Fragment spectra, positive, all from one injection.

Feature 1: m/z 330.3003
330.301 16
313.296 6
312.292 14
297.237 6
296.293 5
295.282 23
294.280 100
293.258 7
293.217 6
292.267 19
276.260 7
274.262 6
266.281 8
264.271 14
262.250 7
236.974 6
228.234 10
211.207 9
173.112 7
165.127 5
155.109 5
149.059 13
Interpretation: The ion is C19H40NO3+. Confidence 0.94. It comes off at 5.3 min.

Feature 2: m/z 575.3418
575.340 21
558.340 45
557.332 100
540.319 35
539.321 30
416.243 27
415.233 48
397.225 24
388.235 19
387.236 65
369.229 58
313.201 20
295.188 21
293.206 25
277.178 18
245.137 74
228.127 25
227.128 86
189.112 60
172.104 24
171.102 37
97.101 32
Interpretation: C29H51O11+; most likely C29H50O11 as [M+H]+. No structure assigned. Confidence 0.91. It comes off at 5.3 min.

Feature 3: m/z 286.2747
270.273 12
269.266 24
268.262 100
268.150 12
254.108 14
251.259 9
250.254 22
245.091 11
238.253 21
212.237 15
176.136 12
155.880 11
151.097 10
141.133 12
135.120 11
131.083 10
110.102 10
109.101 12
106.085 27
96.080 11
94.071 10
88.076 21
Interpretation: The ion is C17H36NO2+. Confidence 1.00. It comes off at 5.4 min.

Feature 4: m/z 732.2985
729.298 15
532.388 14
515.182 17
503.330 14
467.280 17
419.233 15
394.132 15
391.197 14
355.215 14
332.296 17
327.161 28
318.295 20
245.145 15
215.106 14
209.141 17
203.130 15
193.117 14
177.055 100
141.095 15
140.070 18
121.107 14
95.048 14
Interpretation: Ion C37H43FN7O6S+; neutral C37H42FN7O6S, RDBE 20; structure open. It comes off at 5.5 min.

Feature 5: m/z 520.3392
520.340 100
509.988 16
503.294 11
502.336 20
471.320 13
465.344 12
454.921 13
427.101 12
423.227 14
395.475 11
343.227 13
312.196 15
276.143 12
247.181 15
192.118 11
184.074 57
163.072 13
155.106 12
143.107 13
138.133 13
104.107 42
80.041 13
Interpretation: lysophosphatidylcholine; LPC 18:2; C26H50NO7P; [M+H]+. The chain is known only by its carbons and double bonds. It comes off at 5.9 min.

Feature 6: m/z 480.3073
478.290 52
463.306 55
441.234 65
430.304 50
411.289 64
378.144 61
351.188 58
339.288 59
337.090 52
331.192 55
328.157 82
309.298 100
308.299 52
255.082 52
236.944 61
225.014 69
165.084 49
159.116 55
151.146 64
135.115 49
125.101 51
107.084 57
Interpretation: Fragments are those of a lysophosphatidylethanolamine. Mass fits LPE 18:1, C23H46NO7P, as [M+H]+. It comes off at 6.1 min.

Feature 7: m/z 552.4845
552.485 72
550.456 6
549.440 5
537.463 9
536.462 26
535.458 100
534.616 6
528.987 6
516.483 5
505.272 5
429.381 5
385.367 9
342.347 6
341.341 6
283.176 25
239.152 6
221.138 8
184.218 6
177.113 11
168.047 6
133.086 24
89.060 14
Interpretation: Assigned ions: 535.458 C30H63O7+, 283.176 C12H27O7+. C30H66NO7+; most likely C30H62O7 as [M+NH4]+. No structure assigned. Class: Organooxygen compounds. Confidence 0.91. It comes off at 8.9 min.
Chance of each structure for C30H62O7 [M+NH4]+: CCCCCCCCCCCCCCCCCCOCCOCCOCCOCCOCCOCCO 0.49; none of these 0.51

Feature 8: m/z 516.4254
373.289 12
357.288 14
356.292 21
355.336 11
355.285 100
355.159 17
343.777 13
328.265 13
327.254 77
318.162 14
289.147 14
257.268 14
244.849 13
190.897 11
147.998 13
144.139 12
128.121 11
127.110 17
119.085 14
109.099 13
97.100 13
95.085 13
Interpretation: Assigned ions: 355.336 C26H43+, 355.285 C21H39O4+, 327.254 C19H35O4+, 119.085 C9H11+, 95.085 C7H11+. The ion is C29H58NO6+. Class: Glycerolipids. Confidence 0.94. It comes off at 9.8 min.

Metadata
Organism or sample type: Homo sapiens
MS platform: maXis
Extract: ethanol-water (1:1)
Method: C18 reverse phase, ESI positive, maXis
Material: skin swab
Clinical group: healthy
Title: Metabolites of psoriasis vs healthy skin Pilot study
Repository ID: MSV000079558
